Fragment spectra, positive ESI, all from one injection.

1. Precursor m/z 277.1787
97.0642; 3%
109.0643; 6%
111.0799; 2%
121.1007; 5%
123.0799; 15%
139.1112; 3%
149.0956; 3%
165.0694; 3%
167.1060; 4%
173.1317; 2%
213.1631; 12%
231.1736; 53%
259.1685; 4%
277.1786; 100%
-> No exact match. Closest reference: Steviol, C=C1CC23CCC4C(C)(C(=O)O)CCCC4(C)C2CCC1(O)C3 ([M+H]+ 319.2268), shifted by -42.0470 (-C3H6). Ion C17H25O3+, neutral C17H24O3. The link is tentative. Eluted at 6.9 min.
Peak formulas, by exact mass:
97.0642 = C6H9O+
111.0799 = C7H11O+
121.1007 = C9H13+
123.0799 = C8H11O+
139.1112 = C9H15O+
149.0956 = C10H13O+
173.1317 = C13H17+
213.1631 = C16H21+ (CH2O2 + H2O lost)
231.1736 = C16H23O+ (CH2O2 lost)
259.1685 = C17H23O2+ (H2O lost)
277.1786 = C17H25O3+ precursor

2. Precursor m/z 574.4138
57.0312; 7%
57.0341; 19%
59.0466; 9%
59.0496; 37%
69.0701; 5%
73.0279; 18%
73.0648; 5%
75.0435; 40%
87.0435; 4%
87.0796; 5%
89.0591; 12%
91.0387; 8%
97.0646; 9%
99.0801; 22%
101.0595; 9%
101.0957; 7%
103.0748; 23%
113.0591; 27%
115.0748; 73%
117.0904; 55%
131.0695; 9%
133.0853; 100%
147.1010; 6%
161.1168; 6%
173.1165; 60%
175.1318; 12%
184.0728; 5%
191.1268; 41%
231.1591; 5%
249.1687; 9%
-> Likely formula C27H56O11 ([M+NH4]+, ion C27H60NO11+). Estimated probability 0.94. Eluted at 6.5 min.
Peak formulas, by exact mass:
57.0341 = C3H5O+
59.0496 = C3H7O+
69.0701 = C5H9+
73.0279 = C3H5O2+
73.0648 = C4H9O+
75.0435 = C3H7O2+
87.0435 = C4H7O2+
87.0796 = C5H11O+
89.0591 = C4H9O2+
91.0387 = C3H7O3+
97.0646 = C6H9O+
99.0801 = C6H11O+
101.0595 = C5H9O2+
101.0957 = C6H13O+
103.0748 = C5H11O2+
113.0591 = C6H9O2+
115.0748 = C6H11O2+
117.0904 = C6H13O2+
131.0695 = C6H11O3+
133.0853 = C6H13O3+
147.1010 = C7H15O3+
161.1168 = C8H17O3+
173.1165 = C9H17O3+
175.1318 = C9H19O3+
191.1268 = C9H19O4+
249.1687 = C12H25O5+

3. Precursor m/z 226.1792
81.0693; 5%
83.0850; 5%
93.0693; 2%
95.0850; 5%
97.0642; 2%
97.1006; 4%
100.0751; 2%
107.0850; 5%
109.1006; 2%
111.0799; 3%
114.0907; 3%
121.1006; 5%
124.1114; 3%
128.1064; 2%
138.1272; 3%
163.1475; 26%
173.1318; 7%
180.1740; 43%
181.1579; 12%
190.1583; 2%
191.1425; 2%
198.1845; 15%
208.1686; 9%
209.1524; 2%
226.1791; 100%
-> Composition C13H24NO2+; not identified further. Estimated probability 1.00. Eluted at 6.4 min.
Peak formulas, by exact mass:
81.0693 = C6H9+
83.0850 = C6H11+
93.0693 = C7H9+
95.0850 = C7H11+
97.0642 = C6H9O+
97.1006 = C7H13+
100.0751 = C5H10NO+
107.0850 = C8H11+
109.1006 = C8H13+
111.0799 = C7H11O+
114.0907 = C6H12NO+
121.1006 = C9H13+
124.1114 = C8H14N+
128.1064 = C7H14NO+ (C6H10O lost)
138.1272 = C9H16N+ (C4H8O2 lost)
163.1475 = C12H19+ (CH5NO2 lost)
173.1318 = C13H17+ (2 H2O + NH3 lost)
180.1740 = C12H22N+ (CH2O2 lost)
181.1579 = C12H21O+ (CH3NO lost)
190.1583 = C13H20N+ (2 H2O lost)
191.1425 = C13H19O+ (H2O + NH3 lost)
198.1845 = C12H24NO+ (CO lost)
208.1686 = C13H22NO+ (H2O lost)
209.1524 = C13H21O2+ (NH3 lost)
226.1791 = C13H24NO2+ precursor

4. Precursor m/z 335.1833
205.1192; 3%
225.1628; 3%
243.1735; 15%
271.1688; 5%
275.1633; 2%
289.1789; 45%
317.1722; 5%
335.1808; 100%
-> No confident match or formula. Eluted at 6.7 min.

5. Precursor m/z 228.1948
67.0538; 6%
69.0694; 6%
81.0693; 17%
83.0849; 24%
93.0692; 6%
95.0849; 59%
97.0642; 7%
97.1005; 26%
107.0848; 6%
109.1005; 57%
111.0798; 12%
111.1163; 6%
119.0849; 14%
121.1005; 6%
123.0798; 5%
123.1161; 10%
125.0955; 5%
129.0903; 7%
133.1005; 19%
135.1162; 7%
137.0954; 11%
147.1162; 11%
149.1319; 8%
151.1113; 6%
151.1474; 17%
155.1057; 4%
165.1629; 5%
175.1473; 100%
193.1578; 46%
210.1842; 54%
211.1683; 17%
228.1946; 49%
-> Composition C13H26NO2+; not identified further. Class: Fatty Acyls. Estimated probability 1.00. Eluted at 7.2 min.
Peak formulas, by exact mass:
67.0538 = C5H7+
69.0694 = C5H9+
81.0693 = C6H9+
83.0849 = C6H11+
93.0692 = C7H9+
95.0849 = C7H11+
97.0642 = C6H9O+
97.1005 = C7H13+
107.0848 = C8H11+
109.1005 = C8H13+
111.0798 = C7H11O+
111.1163 = C8H15+
119.0849 = C9H11+
121.1005 = C9H13+
123.0798 = C8H11O+
123.1161 = C9H15+
125.0955 = C8H13O+
129.0903 = C7H13O2+ (C6H13N lost)
133.1005 = C10H13+ (C3H13NO2 lost)
135.1162 = C10H15+ (C3H11NO2 lost)
147.1162 = C11H15+ (C2H11NO2 lost)
149.1319 = C11H17+ (C2H9NO2 lost)
151.1113 = C10H15O+ (C3H11NO lost)
151.1474 = C11H19+ (C2H7NO2 lost)
155.1057 = C9H15O2+ (C4H11N lost)
165.1629 = C12H21+ (CH5NO2 lost)
175.1473 = C13H19+ (2 H2O + NH3 lost)
193.1578 = C13H21O+ (H2O + NH3 lost)
210.1842 = C13H24NO+ (H2O lost)
211.1683 = C13H23O2+ (NH3 lost)
228.1946 = C13H26NO2+ precursor

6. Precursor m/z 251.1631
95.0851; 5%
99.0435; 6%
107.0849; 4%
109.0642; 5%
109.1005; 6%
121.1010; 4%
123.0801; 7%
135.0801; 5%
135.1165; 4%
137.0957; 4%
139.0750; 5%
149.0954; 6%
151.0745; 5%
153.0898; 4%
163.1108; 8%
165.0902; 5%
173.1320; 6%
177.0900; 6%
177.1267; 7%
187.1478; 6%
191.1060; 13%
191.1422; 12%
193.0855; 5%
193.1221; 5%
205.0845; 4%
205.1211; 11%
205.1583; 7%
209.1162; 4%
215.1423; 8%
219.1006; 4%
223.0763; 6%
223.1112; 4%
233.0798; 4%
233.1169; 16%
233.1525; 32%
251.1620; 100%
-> Likely formula C15H22O3 ([M+H]+, ion C15H23O3+). Estimated probability 0.90. Eluted at 6.3 min.
Peak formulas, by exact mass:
95.0851 = C7H11+
99.0435 = C5H7O2+
107.0849 = C8H11+
109.0642 = C7H9O+
109.1005 = C8H13+
121.1010 = C9H13+
123.0801 = C8H11O+
135.0801 = C9H11O+
135.1165 = C10H15+
137.0957 = C9H13O+
139.0750 = C8H11O2+
149.0954 = C10H13O+
151.0745 = C9H11O2+
153.0898 = C9H13O2+ (C6H10O lost)
163.1108 = C11H15O+ (C4H8O2 lost)
165.0902 = C10H13O2+ (C5H10O lost)
173.1320 = C13H17+ (C2H6O3 lost)
177.0900 = C11H13O2+ (C4H10O lost)
177.1267 = C12H17O+ (C3H6O2 lost)
187.1478 = C14H19+ (CH2O2 + H2O lost)
191.1060 = C12H15O2+ (C3H8O lost)
191.1422 = C13H19O+ (C2H4O2 lost)
193.0855 = C11H13O3+ (C4H10 lost)
193.1221 = C12H17O2+ (C3H6O lost)
205.1211 = C13H17O2+ (C2H6O lost)
205.1583 = C14H21O+ (CH2O2 lost)
209.1162 = C12H17O3+ (C3H6 lost)
215.1423 = C15H19O+ (2 H2O lost)
233.1525 = C15H21O2+ (H2O lost)
251.1620 = C15H23O3+ precursor

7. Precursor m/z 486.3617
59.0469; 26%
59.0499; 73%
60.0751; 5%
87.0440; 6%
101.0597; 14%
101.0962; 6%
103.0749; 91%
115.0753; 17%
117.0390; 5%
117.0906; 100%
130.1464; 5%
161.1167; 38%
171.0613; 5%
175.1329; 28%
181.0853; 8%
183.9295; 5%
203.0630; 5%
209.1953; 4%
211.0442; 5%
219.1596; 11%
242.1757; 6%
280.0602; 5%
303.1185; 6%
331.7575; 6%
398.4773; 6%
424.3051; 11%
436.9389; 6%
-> Likely formula C23H48O9 ([M+NH4]+, ion C23H52NO9+). Class: Organooxygen compounds. Estimated probability 0.98. Eluted at 6.5 min.
Peak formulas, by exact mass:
87.0440 = C4H7O2+
101.0597 = C5H9O2+
101.0962 = C6H13O+
103.0749 = C5H11O2+
115.0753 = C6H11O2+
117.0906 = C6H13O2+
161.1167 = C8H17O3+
175.1329 = C9H19O3+
181.0853 = C10H13O3+
211.0442 = C6H11O8+

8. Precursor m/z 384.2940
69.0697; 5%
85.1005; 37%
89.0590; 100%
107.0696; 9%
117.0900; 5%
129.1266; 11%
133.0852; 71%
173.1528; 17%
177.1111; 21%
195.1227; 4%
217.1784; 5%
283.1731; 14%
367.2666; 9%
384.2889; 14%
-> Likely formula C18H38O7 ([M+NH4]+, ion C18H42NO7+). Class: Organooxygen compounds. Estimated probability 0.97. Eluted at 7.2 min.
Peak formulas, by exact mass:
69.0697 = C5H9+
85.1005 = C6H13+
89.0590 = C4H9O2+
107.0696 = C4H11O3+
117.0900 = C6H13O2+
129.1266 = C8H17O+
133.0852 = C6H13O3+
173.1528 = C10H21O2+
177.1111 = C8H17O4+
195.1227 = C8H19O5+
283.1731 = C12H27O7+
367.2666 = C18H39O7+ (NH3 lost)
Chance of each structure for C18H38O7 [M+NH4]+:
CCCCCCOCCOCCOCCOCCOCCOCCO, p=16%
CCC(C)CCOCCOCCOCCOCCOCCOCCO, p=10%
CC(C)CCCOCCOCCOCCOCCOCCOCCO (in silico), p=4%
something else, p=70%

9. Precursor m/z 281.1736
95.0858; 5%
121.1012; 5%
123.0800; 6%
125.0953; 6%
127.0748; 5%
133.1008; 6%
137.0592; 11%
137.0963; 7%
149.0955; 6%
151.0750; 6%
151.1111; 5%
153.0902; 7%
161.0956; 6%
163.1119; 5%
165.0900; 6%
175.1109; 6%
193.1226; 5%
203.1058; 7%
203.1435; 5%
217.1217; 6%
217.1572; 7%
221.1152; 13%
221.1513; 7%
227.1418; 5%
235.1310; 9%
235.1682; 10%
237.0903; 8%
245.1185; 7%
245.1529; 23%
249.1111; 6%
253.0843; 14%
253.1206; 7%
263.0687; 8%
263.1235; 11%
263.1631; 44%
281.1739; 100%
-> Composition C16H25O4+; not identified further. Estimated probability 0.99. Eluted at 6.4 min.
Peak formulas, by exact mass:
95.0858 = C7H11+
121.1012 = C9H13+
123.0800 = C8H11O+
125.0953 = C8H13O+
127.0748 = C7H11O2+
133.1008 = C10H13+
137.0592 = C8H9O2+
137.0963 = C9H13O+
149.0955 = C10H13O+
151.0750 = C9H11O2+
151.1111 = C10H15O+
153.0902 = C9H13O2+
161.0956 = C11H13O+
163.1119 = C11H15O+
165.0900 = C10H13O2+
175.1109 = C12H15O+
203.1058 = C13H15O2+ (C3H10O2 lost)
217.1217 = C14H17O2+ (C2H8O2 lost)
217.1572 = C15H21O+ (CH2O2 + H2O lost)
221.1152 = C13H17O3+ (C3H8O lost)
227.1418 = C16H19O+ (3 H2O lost)
235.1310 = C14H19O3+ (C2H6O lost)
235.1682 = C15H23O2+ (CH2O2 lost)
245.1529 = C16H21O2+ (2 H2O lost)
263.1631 = C16H23O3+ (H2O lost)
281.1739 = C16H25O4+ precursor

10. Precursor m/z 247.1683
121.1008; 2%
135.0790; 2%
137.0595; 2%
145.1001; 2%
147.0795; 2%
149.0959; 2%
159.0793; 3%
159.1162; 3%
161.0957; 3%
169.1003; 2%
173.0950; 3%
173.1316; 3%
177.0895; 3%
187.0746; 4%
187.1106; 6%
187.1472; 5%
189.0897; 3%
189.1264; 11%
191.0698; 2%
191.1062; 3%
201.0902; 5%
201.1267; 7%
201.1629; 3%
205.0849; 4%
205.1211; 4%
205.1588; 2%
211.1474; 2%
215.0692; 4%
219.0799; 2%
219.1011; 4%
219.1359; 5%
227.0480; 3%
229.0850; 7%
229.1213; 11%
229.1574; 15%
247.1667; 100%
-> Composition C16H23O2+; not identified further. Estimated probability 0.99. Eluted at 6.2 min.
Peak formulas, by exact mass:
121.1008 = C9H13+
135.0790 = C9H11O+
137.0595 = C8H9O2+
145.1001 = C11H13+
147.0795 = C10H11O+
149.0959 = C10H13O+ (C6H10O lost)
159.0793 = C11H11O+ (C5H12O lost)
159.1162 = C12H15+ (C4H8O2 lost)
161.0957 = C11H13O+ (C5H10O lost)
169.1003 = C13H13+ (C3H10O2 lost)
173.0950 = C12H13O+ (C4H10O lost)
173.1316 = C13H17+ (C3H6O2 lost)
177.0895 = C11H13O2+ (C5H10 lost)
187.1106 = C13H15O+ (C3H8O lost)
187.1472 = C14H19+ (C2H4O2 lost)
189.0897 = C12H13O2+ (C4H10 lost)
189.1264 = C13H17O+ (C3H6O lost)
191.1062 = C12H15O2+ (C4H8 lost)
201.1267 = C14H17O+ (C2H6O lost)
201.1629 = C15H21+ (CH2O2 lost)
205.1211 = C13H17O2+ (C3H6 lost)
211.1474 = C16H19+ (2 H2O lost)
229.1574 = C16H21O+ (H2O lost)
247.1667 = C16H23O2+ precursor

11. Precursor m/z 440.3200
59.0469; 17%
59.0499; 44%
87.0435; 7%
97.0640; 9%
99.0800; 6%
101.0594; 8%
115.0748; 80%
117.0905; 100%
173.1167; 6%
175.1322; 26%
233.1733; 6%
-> Likely formula C21H42O8 ([M+NH4]+, ion C21H46NO8+). Class: Organooxygen compounds. Estimated probability 0.95. Eluted at 6.6 min.
Peak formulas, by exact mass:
87.0435 = C4H7O2+
97.0640 = C6H9O+
99.0800 = C6H11O+
101.0594 = C5H9O2+
115.0748 = C6H11O2+
117.0905 = C6H13O2+
173.1167 = C9H17O3+
175.1322 = C9H19O3+
233.1733 = C12H25O4+
Chance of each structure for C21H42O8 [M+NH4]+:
CC(O)COC(C)COC(C)COC(C)COC(C)COC(C)COCC1CO1 (in silico), p=11%
CC(CO)OCC(C)OCC(C)OCC(C)OCC(C)OCC(C)OCC1CO1 (in silico), p=4%
something else, p=85%

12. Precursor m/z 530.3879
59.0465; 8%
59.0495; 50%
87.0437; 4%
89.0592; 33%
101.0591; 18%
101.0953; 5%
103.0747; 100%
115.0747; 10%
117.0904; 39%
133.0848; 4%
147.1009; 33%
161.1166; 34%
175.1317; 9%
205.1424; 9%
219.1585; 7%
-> Likely formula C25H52O10 ([M+NH4]+, ion C25H56NO10+). Class: Organooxygen compounds. Estimated probability 0.96. Eluted at 6.6 min.
Peak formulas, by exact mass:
59.0495 = C3H7O+
87.0437 = C4H7O2+
89.0592 = C4H9O2+
101.0591 = C5H9O2+
101.0953 = C6H13O+
103.0747 = C5H11O2+
115.0747 = C6H11O2+
117.0904 = C6H13O2+
133.0848 = C6H13O3+
147.1009 = C7H15O3+
161.1166 = C8H17O3+
175.1317 = C9H19O3+
205.1424 = C10H21O4+
219.1585 = C11H23O4+
Chance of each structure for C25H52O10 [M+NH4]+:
CC(CO)OCC(C)OCC(C)OCC(C)OCC(C)OCC(C)OCC(C)OCCOCCO (in silico), p=13%
something else, p=87%

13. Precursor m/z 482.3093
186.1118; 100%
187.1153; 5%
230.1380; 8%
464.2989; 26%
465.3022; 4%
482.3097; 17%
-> Composition C26H44NO7+; not identified further. Estimated probability 0.99. Eluted at 6.3 min.
Peak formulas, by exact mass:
186.1118 = C9H16NO3+
230.1380 = C11H20NO4+
464.2989 = C26H42NO6+ (H2O lost)
482.3097 = C26H44NO7+ precursor

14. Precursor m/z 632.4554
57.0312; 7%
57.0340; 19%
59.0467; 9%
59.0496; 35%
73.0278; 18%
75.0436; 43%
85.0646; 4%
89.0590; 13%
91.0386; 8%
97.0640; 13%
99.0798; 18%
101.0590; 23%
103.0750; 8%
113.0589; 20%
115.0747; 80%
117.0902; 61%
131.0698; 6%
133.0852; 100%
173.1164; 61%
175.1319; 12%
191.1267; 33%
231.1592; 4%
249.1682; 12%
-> Likely formula C30H62O12 ([M+NH4]+, ion C30H66NO12+). Estimated probability 0.93. Eluted at 7.1 min.
Peak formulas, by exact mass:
57.0340 = C3H5O+
59.0496 = C3H7O+
73.0278 = C3H5O2+
75.0436 = C3H7O2+
85.0646 = C5H9O+
89.0590 = C4H9O2+
91.0386 = C3H7O3+
97.0640 = C6H9O+
99.0798 = C6H11O+
101.0590 = C5H9O2+
103.0750 = C5H11O2+
113.0589 = C6H9O2+
115.0747 = C6H11O2+
117.0902 = C6H13O2+
131.0698 = C6H11O3+
133.0852 = C6H13O3+
173.1164 = C9H17O3+
175.1319 = C9H19O3+
191.1267 = C9H19O4+
249.1682 = C12H25O5+

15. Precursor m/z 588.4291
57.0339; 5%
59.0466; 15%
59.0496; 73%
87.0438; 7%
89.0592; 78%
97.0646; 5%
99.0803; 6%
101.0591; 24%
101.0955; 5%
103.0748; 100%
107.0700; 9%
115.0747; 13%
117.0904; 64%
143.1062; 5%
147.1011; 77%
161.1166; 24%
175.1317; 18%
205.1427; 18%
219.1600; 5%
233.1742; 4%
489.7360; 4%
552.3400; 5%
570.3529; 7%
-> Likely formula C28H58O11 ([M+NH4]+, ion C28H62NO11+). Class: Organooxygen compounds. Estimated probability 0.96. Eluted at 7.3 min.
Peak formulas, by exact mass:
57.0339 = C3H5O+
59.0496 = C3H7O+
87.0438 = C4H7O2+
89.0592 = C4H9O2+
97.0646 = C6H9O+
99.0803 = C6H11O+
101.0591 = C5H9O2+
101.0955 = C6H13O+
103.0748 = C5H11O2+
107.0700 = C4H11O3+
115.0747 = C6H11O2+
117.0904 = C6H13O2+
143.1062 = C8H15O2+
147.1011 = C7H15O3+
161.1166 = C8H17O3+
175.1317 = C9H19O3+
205.1427 = C10H21O4+
233.1742 = C12H25O4+
Chance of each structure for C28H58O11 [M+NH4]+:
CC(CO)OCC(C)OCC(C)OCC(C)OCC(C)OCC(C)OCC(C)OCC(C)OCCOCCO (in silico), p=15%
CC(O)COC(C)COC(C)COC(C)COC(C)COC(C)COC(C)COC(C)COCCOCCO (in silico), p=4%
COCC(O)COC(C)COC(C)COC(C)COC(C)COC(C)COC(C)COC(C)COC(C)CO, p=4%
something else, p=77%

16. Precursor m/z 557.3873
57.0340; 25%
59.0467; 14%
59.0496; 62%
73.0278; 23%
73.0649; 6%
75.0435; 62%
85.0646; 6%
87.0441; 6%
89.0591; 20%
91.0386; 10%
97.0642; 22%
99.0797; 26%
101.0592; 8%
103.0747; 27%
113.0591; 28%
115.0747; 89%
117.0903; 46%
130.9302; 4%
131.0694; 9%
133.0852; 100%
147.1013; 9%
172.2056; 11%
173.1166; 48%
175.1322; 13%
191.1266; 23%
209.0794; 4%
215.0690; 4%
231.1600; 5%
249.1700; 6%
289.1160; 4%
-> Composition C27H57O11+; not identified further. Estimated probability 0.97. Eluted at 6.6 min.
Peak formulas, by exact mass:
57.0340 = C3H5O+
59.0496 = C3H7O+
73.0278 = C3H5O2+
73.0649 = C4H9O+
75.0435 = C3H7O2+
85.0646 = C5H9O+
87.0441 = C4H7O2+
89.0591 = C4H9O2+
91.0386 = C3H7O3+
97.0642 = C6H9O+
99.0797 = C6H11O+
101.0592 = C5H9O2+
103.0747 = C5H11O2+
113.0591 = C6H9O2+
115.0747 = C6H11O2+
117.0903 = C6H13O2+
131.0694 = C6H11O3+
133.0852 = C6H13O3+
147.1013 = C7H15O3+
173.1166 = C9H17O3+
175.1322 = C9H19O3+
191.1266 = C9H19O4+
209.0794 = C11H13O4+
215.0690 = C13H11O3+

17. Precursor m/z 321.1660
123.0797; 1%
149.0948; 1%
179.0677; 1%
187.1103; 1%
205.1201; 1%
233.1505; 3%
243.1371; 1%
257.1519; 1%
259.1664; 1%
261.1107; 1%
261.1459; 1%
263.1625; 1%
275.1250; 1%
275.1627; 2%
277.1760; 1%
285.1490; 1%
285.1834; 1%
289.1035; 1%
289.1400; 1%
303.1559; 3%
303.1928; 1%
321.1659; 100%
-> Likely formula C16H26O5 ([M+Na]+, ion C16H26NaO5+). Estimated probability 0.94. Eluted at 6.3 min.
Peak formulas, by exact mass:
123.0797 = C8H11O+
149.0948 = C10H13O+
179.0677 = C8H12NaO3+
187.1103 = C13H15O+
233.1505 = C13H22NaO2+ (C3H4O3 lost)
243.1371 = C16H19O2+ (H7NaO3 lost)
259.1664 = C15H24NaO2+ (CH2O3 lost)
263.1625 = C16H23O3+ (H3NaO2 lost)
275.1250 = C14H20NaO4+ (C2H6O lost)
277.1760 = C15H26NaO3+ (CO2 lost)
289.1400 = C15H22NaO4+ (CH4O lost)
303.1559 = C16H24NaO4+ (H2O lost)
321.1659 = C16H26NaO5+ precursor

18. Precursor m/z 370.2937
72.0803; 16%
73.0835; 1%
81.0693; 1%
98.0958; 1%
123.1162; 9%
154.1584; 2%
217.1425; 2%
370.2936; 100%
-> C21H39NO4, [M+H]+: Methyl 1,2,2,6,6-pentamethyl-4-piperidinyl sebacate or an isomer (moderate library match). CC1(C)CC(OC(=O)CCCCCCCCC(=O)OC)CC(C)(C)N1C. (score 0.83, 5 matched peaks). Eluted at 6.7 min.
Peak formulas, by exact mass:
72.0803 = C4H10N+
81.0693 = C6H9+
98.0958 = C6H12N+
123.1162 = C9H15+
154.1584 = C10H20N+
370.2936 = C21H40NO4+ precursor

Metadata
Source given for the study: environmental samples
MS platform: LTQ Orbitrap Elite
Run details: material: sea spray aerosol on filter
Dataset: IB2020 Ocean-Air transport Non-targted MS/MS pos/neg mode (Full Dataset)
